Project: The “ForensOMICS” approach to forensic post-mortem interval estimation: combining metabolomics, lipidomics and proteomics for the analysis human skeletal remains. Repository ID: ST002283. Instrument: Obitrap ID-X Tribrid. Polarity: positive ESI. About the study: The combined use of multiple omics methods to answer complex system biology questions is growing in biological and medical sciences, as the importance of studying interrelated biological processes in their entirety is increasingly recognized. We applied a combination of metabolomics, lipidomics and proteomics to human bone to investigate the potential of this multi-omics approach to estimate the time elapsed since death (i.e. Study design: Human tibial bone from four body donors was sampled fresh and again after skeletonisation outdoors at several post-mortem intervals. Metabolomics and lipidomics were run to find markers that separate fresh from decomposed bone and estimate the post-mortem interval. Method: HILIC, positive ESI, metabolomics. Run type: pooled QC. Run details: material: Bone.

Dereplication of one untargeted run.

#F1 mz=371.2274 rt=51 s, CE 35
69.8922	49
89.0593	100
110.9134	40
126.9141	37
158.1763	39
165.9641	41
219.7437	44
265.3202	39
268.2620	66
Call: Unassigned.

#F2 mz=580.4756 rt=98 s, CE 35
85.1007	31	C6H13+
87.0437	21	C4H7O2+
89.0592	100
97.1007	16	C7H13+
101.0592	21	C5H9O2+
111.1165	17	C8H15+
117.0903	14	C6H13O2+
133.0853	36
177.1110	16
271.2613	13	C17H35O2+
329.3036	18	C20H41O3+
329.3814	13
416.6820	12
580.4739	24	precursor
Call: Ion formula C31H66NO8+; adduct and structure open.

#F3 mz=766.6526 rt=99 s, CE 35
95.0850	13	C7H11+
102.1273	7
109.1005	23	C8H13+
282.9297	6
467.3713	69	C28H51O5+
467.4062	12	C29H55O4+
493.3872	100	C30H53O5+
493.4249	13
521.4539	10	C33H61O4+
533.1876	7
549.4848	10	C35H65O4+
577.5169	62	C37H69O4+ (C9H19NO3 lost)
684.3537	6
766.6458	6	precursor
Call: Ion formula C46H88NO7+; adduct and structure open. Likely class: Glycerolipids.

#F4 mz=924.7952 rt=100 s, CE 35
95.0849	24	C7H11+
109.1005	23	C8H13+
119.0849	21	C9H11+
121.1005	16	C9H13+
135.1162	17	C10H15+
277.2147	21	C18H29O2+
339.2880	26	C21H39O3+
575.5010	22	C37H67O4+
577.5164	43	C37H69O4+
601.5186	24
603.5323	90	C39H71O4+
625.5162	100	C41H69O4+
627.5311	40	C41H71O4+
651.5308	43	C43H71O4+
Call: Likely formula C59H102O6 ([M+NH4]+, ion C59H106NO6+).

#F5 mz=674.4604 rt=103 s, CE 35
163.1110	39	C11H15O+
213.1112	22	C11H17O4+
227.1269	34	C12H19O4+
267.1217	92	C14H19O5+
323.1842	100	C18H27O5+
383.2056	30	C20H31O7+
401.2160	21	C20H33O8+
415.1745	42
433.1850	29
469.3508	21	C27H49O6+
471.2362	36
489.2470	39	C27H37O8+ (C12H27N lost)
527.2986	56
639.4448	40	C39H61NO6+•
Call: Ion formula C39H64NO8+; adduct and structure open.

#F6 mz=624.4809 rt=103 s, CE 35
81.0694	58	C6H9+
89.0592	68
93.0694	32	C7H9+
95.0850	50	C7H11+
97.1007	35	C7H13+
107.0849	28	C8H11+
109.1007	32	C8H13+
133.0853	35
277.2153	100	C18H29O2+
279.2309	47	C18H31O2+
293.2097	28	C18H29O3+
295.2256	43	C18H31O3+
571.4342	31	C36H59O5+ (2 H2O + NH3 lost)
589.4441	85	C36H61O6+ (H2O + NH3 lost)
Call: Likely formula C36H62O7 ([M+NH4]+, ion C36H66NO7+).

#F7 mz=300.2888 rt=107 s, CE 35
57.0695	16	C4H9+
62.0597	100	C2H8NO+
71.0852	13	C5H11+
83.0851	7	C6H11+
85.1009	5	C6H13+
89.0593	9
95.0850	9	C7H11+
128.1430	5	C8H18N+ (C10H20O2 lost)
142.1583	14	C9H20N+ (C9H18O2 lost)
149.0957	7
282.2422	7
282.2779	9	C18H36NO+ (H2O lost)
283.2621	17	C18H35O2+ (NH3 lost)
300.2885	22	precursor
Call: [M+H]+ of NAE 16:0, C18H37NO2 (rule-based lipid annotation).

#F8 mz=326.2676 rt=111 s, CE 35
59.0489	9	C3H7O+
67.0539	10	C5H7+
69.0696	20	C5H9+
81.0694	12	C6H9+
83.0851	8	C6H11+
93.0695	10	C7H9+
95.0849	13	C7H11+
98.9836	19
100.0752	43	C5H10NO+
186.2211	14	C12H28N+ (C7H8O3 lost)
280.2623	25	C18H34NO+ (CH2O2 lost)
308.2220	12
308.2575	100	C19H34NO2+ (H2O lost)
326.2672	11	precursor
Call: Ion formula C19H36NO3+; adduct and structure open.

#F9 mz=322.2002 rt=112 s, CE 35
122.0592	5	C7H8NO+
126.0540	4
147.0671	4
164.1060	13	C10H14NO+ (C8H14O3 lost)
175.0981	4
193.1088	4
210.1113	4	C11H16NO3+ (C7H12O lost)
220.1321	6	C13H18NO2+ (C5H10O2 lost)
258.1840	21	C17H24NO+ (CH2O2 + H2O lost)
260.1996	12	C17H26NO+ (CH2O3 lost)
276.1945	26	C17H26NO2+ (CH2O2 lost)
286.1788	36	C18H24NO2+ (2 H2O lost)
304.1895	100	C18H26NO3+ (H2O lost)
322.2001	95	precursor
Call: Likely formula C18H27NO4 ([M+H]+, ion C18H28NO4+).

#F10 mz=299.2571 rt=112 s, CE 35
57.0695	32	C4H9+
67.0538	37	C5H7+
69.0695	100	C5H9+
81.0694	66	C6H9+
83.0850	75	C6H11+
95.0850	72	C7H11+
97.1006	65	C7H13+
107.0850	26	C8H11+ (C10H24O3 lost)
109.1006	30	C8H13+ (C10H22O3 lost)
111.1162	27	C8H15+ (C10H20O3 lost)
121.1006	24	C9H13+ (C9H22O3 lost)
133.1005	24	C10H13+ (C8H22O3 lost)
245.2253	36	C18H29+ (3 H2O lost)
263.2357	24	C18H31O+ (2 H2O lost)
Call: Ion formula C18H35O3+; adduct and structure open.

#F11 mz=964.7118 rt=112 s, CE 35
117.0903	20	C6H13O2+
133.0851	100	C6H13O3+
134.0884	11
161.1166	10	C8H17O3+
177.1111	52	C8H17O4+
178.1145	14
221.1370	14	C10H21O5+
265.1633	11	C12H25O6+
309.1884	8	C14H29O7+
313.3087	24	C20H41O2+
314.3115	12
353.2132	11
357.3357	18
948.6870	65
Call: Likely formula C48H98O17 ([M+NH4]+, ion C48H102NO17+).
Candidates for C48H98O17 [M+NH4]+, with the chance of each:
- CCCCCCCCCCCCCCCCOCCOCCOCCOCCOCCOCCOCCOCCOCCOCCOCCOCCOCCOCCOCCOCCO (0.49)
- something else (0.51)

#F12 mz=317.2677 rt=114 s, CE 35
67.0539	32	C5H7+
69.0695	100	C5H9+
81.0695	53	C6H9+
83.0851	85	C6H11+
93.0694	23	C7H9+
95.0851	55	C7H11+
97.1007	71	C7H13+
105.0694	31	C8H9+
109.1006	31	C8H13+
111.1164	35	C8H15+
133.1006	27	C10H13+ (C8H24O4 lost)
147.1163	22	C11H15+ (C7H22O4 lost)
245.2253	39	C18H29+ (H8O4 lost)
263.2362	44	C18H31O+ (3 H2O lost)
Call: Likely formula C18H36O4 ([M+H]+, ion C18H37O4+). Likely class: Fatty Acyls.

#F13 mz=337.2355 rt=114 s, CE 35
67.0539	7	C5H7+
81.0330	7	C5H5O+
81.0695	10	C6H9+
91.0539	7	C7H7+
93.0694	7	C7H9+
105.0694	10	C8H9+
109.1005	6	C8H13+
133.1006	6	C10H13+
151.1113	7	C10H15O+ (C10H18O3 lost)
169.1008	7	C13H13+ (C7H20O4 lost)
283.2064	6
301.2151	29	C20H29O2+ (2 H2O lost)
319.2254	25	C20H31O3+ (H2O lost)
337.2340	100	precursor
Call: Ion formula C20H33O4+; adduct and structure open.

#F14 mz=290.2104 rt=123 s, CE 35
118.0644	11	C8H8N+ (C10H20O2 lost)
132.0800	3	C9H10N+ (C9H18O2 lost)
144.0801	1	C10H10N+ (C8H18O2 lost)
146.0956	11	C10H12N+ (C8H16O2 lost)
162.1268	1	C11H16N+ (C7H12O2 lost)
172.1111	1	C12H14N+ (C6H14O2 lost)
174.1269	3	C12H16N+ (C6H12O2 lost)
188.1425	2	C13H18N+ (C5H10O2 lost)
242.1546	1
244.1696	1
244.2048	5	C17H26N+ (CH2O2 lost)
272.1997	19	C18H26NO+ (H2O lost)
273.7949	1
290.2101	100	precursor
Call: Ion formula C18H28NO2+; adduct and structure open.

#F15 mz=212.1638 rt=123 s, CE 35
55.0540	76	C4H7+ (C8H15NO2 lost)
57.0696	69	C4H9+ (C8H13NO2 lost)
69.0696	78	C5H9+ (C7H13NO2 lost)
71.0851	99	C5H11+ (C7H11NO2 lost)
81.0695	33	C6H9+ (C6H13NO2 lost)
83.0851	73	C6H11+ (C6H11NO2 lost)
88.1116	49	C5H14N+ (C7H8O2 lost)
93.0694	51	C7H9+ (C5H13NO2 lost)
110.0957	36	C7H12N+ (C5H10O2 lost)
138.0910	33	C8H12NO+ (C4H10O lost)
166.1584	58	C11H20N+ (CH2O2 lost)
184.1689	100	C11H22NO+ (CO lost)
197.1317	70
212.1635	75	precursor
Call: Ion formula C12H22NO2+; adduct and structure open.

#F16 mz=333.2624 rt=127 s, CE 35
67.0538	45	C5H7+
69.0694	13	C5H9+
81.0694	58	C6H9+
85.1007	14	C6H13+
93.0693	15	C7H9+
95.0849	52	C7H11+
109.1005	21	C8H13+
113.0954	16	C7H13O+
121.1005	15	C9H13+
123.1161	21	C9H15+
133.1004	12	C10H13+
149.1317	15	C11H17+ (C7H20O5 lost)
261.2202	17	C18H29O+ (H8O4 lost)
279.2307	100	C18H31O2+ (3 H2O lost)
Call: Ion formula C18H37O5+; adduct and structure open.

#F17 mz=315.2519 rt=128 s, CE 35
67.0538	67	C5H7+
69.0694	20	C5H9+
81.0694	89	C6H9+
85.1006	22	C6H13+
93.0693	30	C7H9+
95.0849	75	C7H11+
107.0849	19	C8H11+
109.1006	27	C8H13+
113.0955	21	C7H13O+
123.1161	20	C9H15+ (C9H20O4 lost)
133.1004	19	C10H13+ (C8H22O4 lost)
149.1316	22	C11H17+ (C7H18O4 lost)
261.2204	20	C18H29O+ (3 H2O lost)
279.2307	100	C18H31O2+ (2 H2O lost)
Call: Ion formula C18H35O4+; adduct and structure open.

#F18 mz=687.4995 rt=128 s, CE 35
89.0591	3
133.0851	2
355.2443	100	C18H36NaO5+
356.2472	2
357.2508	2
Call: Likely formula C18H36O5 ([2M+Na]+, ion C36H72NaO10+). This ion alone may not settle the call.

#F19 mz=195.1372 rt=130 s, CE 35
54.0335	32
55.0539	33	C4H7+ (C8H12O2 lost)
67.0538	68	C5H7+ (C7H12O2 lost)
69.0695	20	C5H9+ (C7H10O2 lost)
79.0538	53	C6H7+ (C6H12O2 lost)
81.0694	100	C6H9+ (C6H10O2 lost)
89.0592	34
91.0537	32	C7H7+ (C5H12O2 lost)
93.0694	63	C7H9+ (C5H10O2 lost)
95.0850	26	C7H11+ (C5H8O2 lost)
107.0850	25	C8H11+ (C4H8O2 lost)
131.0849	23	C10H11+ (C2H8O2 lost)
135.1162	22	C10H15+ (C2H4O2 lost)
136.0863	48
Call: Ion formula C12H19O2+; adduct and structure open.

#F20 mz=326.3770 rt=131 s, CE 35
71.0852	1	C5H11+
85.1007	1	C6H13+
184.2052	2	C12H26N+ (C10H22 lost)
186.2207	19	C12H28N+ (C10H20 lost)
326.3766	100	precursor
Call: [M]+ of C22H48N: Didecyl-dimethylammonium, CCCCCCCCCC[N+](C)(C)CCCCCCCCCC, or an isomer much like it.
Candidates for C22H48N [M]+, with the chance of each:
- Didecyl-dimethylammonium, CCCCCCCCCC[N+](C)(C)CCCCCCCCCC (0.95)
- something else (0.05)

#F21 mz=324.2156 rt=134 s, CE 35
122.0594	4	C7H8NO+
123.0672	3
136.0751	4	C8H10NO+ (C10H20O3 lost)
149.0828	3
179.1296	4
204.1374	6	C13H18NO+ (C5H12O3 lost)
206.1166	3
260.1998	4
288.1946	30	C18H26NO2+ (2 H2O lost)
306.2051	100	C18H28NO3+ (H2O lost)
324.2156	9	precursor
Call: Likely formula C18H29NO4 ([M+H]+, ion C18H30NO4+).

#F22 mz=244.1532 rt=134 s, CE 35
67.0538	21	C5H7+ (C7H15NO4 lost)
81.0694	21	C6H9+ (C6H13NO4 lost)
83.0487	53	C5H7O+ (C7H15NO3 lost)
93.0694	23	C7H9+ (C5H13NO4 lost)
111.0435	100	C6H7O2+ (C6H15NO2 lost)
111.0798	33	C7H11O+ (C5H11NO3 lost)
135.1161	23	C10H15+ (C2H7NO4 lost)
145.1007	21	C11H13+ (CH9NO4 lost)
153.1267	36	C10H17O+ (C2H5NO3 lost)
163.1110	56	C11H15O+ (CH7NO3 lost)
181.1215	76	C11H17O2+ (CH5NO2 lost)
191.1058	75	C12H15O2+ (2 H2O + NH3 lost)
209.1164	27	C12H17O3+ (H2O + NH3 lost)
227.1270	46	C12H19O4+ (NH3 lost)
Call: Ion formula C12H22NO4+; adduct and structure open.

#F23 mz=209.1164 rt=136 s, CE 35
55.0175	58	C3H3O+ (C9H14O2 lost)
55.0539	43	C4H7+ (C8H10O3 lost)
67.0539	49	C5H7+ (C7H10O3 lost)
79.0538	24	C6H7+ (C6H10O3 lost)
81.0694	31	C6H9+ (C6H8O3 lost)
83.0487	100	C5H7O+ (C7H10O2 lost)
91.0539	24	C7H7+ (C5H10O3 lost)
93.0694	42	C7H9+ (C5H8O3 lost)
97.0643	19	C6H9O+ (C6H8O2 lost)
111.0435	98	C6H7O2+ (C6H10O lost)
111.0798	31	C7H11O+ (C5H6O2 lost)
135.1162	25	C10H15+ (C2H2O3 lost)
153.1267	29	C10H17O+ (C2O2 lost)
163.1111	32	C11H15O+ (CH2O2 lost)
Call: Ion formula C12H17O3+; adduct and structure open. Possibly an in-source product of F22.

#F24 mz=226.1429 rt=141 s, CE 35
67.0538	4	C5H7+ (C7H13NO3 lost)
70.0282	4	C3H4NO+ (C9H16O2 lost)
95.0849	7	C7H11+ (C5H9NO3 lost)
96.0438	6	C5H6NO+ (C7H14O2 lost)
123.0798	4
138.0542	8	C7H8NO2+ (C5H12O lost)
138.1270	4	C9H16N+ (C3H4O3 lost)
148.1113	5	C10H14N+ (C2H6O3 lost)
162.1270	4	C11H16N+ (CH2O2 + H2O lost)
166.1218	9	C10H16NO+ (C2H4O2 lost)
184.1322	3
190.1215	4
208.1322	100	C12H18NO2+ (H2O lost)
226.1427	14	precursor
Call: Likely formula C12H19NO3 ([M+H]+, ion C12H20NO3+).

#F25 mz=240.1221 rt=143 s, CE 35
79.0538	3
112.0387	7	C5H6NO2+ (C7H12O2 lost)
140.0331	4	C6H6NO3+ (C6H12O lost)
141.0414	4
142.0491	100	C6H8NO3+ (C6H10O lost)
222.1481	4
240.1219	18	precursor
Call: Ion formula C12H18NO4+; adduct and structure open. Likely class: Pyridines and derivatives.

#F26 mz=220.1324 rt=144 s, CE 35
65.9230	3
118.0646	29	C8H8N+ (C5H10O2 lost)
119.0724	30	C8H9N+•
184.1117	12	C13H14N+ (2 H2O lost)
193.8382	4
202.1224	10	C13H16NO+ (H2O lost)
220.1323	100	precursor
Call: Likely formula C13H17NO2 ([M+H]+, ion C13H18NO2+).

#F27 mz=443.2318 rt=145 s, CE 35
86.0959	3	C5H12N+
101.1098	2
136.9860	2
155.1936	2
168.0485	2
255.1994	2
291.9978	2
292.0161	2
399.1690	15	C25H23N2O3+ (C3H8 lost)
413.1859	2
443.2314	100	precursor
Call: Ion formula C28H31N2O3+; adduct and structure open. Likely class: Benzopyrans.

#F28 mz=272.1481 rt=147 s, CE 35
81.0330	67	C5H5O+ (C8H17NO4 lost)
96.8714	22
114.0544	62	C5H8NO2+ (C8H14O3 lost)
123.0798	92	C8H11O+ (C5H11NO4 lost)
152.0698	23	C8H10NO2+ (C5H12O3 lost)
165.0904	30	C10H13O2+ (C3H9NO3 lost)
166.0856	34	C9H12NO2+ (C4H10O3 lost)
175.1106	22	C12H15O+ (CH7NO4 lost)
193.1216	49	C12H17O2+ (CH5NO3 lost)
197.0307	23
218.1160	31	C13H16NO2+ (3 H2O lost)
236.1270	100	C13H18NO3+ (2 H2O lost)
238.8604	22
272.1471	50	precursor
Call: Likely formula C13H21NO5 ([M+H]+, ion C13H22NO5+).

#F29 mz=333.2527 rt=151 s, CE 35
70.0648	7	C4H8N+
115.0860	33	C5H11N2O+
162.9864	4
203.1419	10	C14H19O+ (C6H14N2O lost)
219.1736	100	C15H23O+ (C5H10N2O lost)
230.9356	4
244.9603	6
295.7953	4
Call: Likely formula C20H32N2O2 ([M+H]+, ion C20H33N2O2+).

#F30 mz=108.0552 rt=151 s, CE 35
54.0335	9	C3H4N+ (C2H2N2 lost)
59.9439	2
81.0443	100	C4H5N2+ (HCN lost)
86.9188	3
99.0547	3
108.0550	20	precursor
Call: Likely formula C5H5N3 ([M+H]+, ion C5H6N3+).
Candidates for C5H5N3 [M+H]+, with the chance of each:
- 2-(1H-imidazol-5-yl)acetonitrile, N#CCc1cnc[nH]1 (0.41)
- something else (0.59)
